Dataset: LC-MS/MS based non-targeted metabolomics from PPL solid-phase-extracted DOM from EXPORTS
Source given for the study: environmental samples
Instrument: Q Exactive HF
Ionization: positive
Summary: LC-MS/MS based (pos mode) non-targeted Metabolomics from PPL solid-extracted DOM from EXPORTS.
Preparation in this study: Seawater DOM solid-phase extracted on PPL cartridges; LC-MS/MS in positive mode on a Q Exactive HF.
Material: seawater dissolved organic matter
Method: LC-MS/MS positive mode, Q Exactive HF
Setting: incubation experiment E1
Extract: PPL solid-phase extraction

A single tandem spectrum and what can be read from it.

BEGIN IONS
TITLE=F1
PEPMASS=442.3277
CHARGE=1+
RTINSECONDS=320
57.0706 8 C4H9+
74.0971 100 C4H12N+
114.0917 53 C6H12NO+
218.9723 5
227.1756 6 C12H23N2O2+
228.1602 13 C12H22NO3+
245.1856 4
341.2424 8
END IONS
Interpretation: Ion formula probably C23H44N3O5+. (p = 0.63)
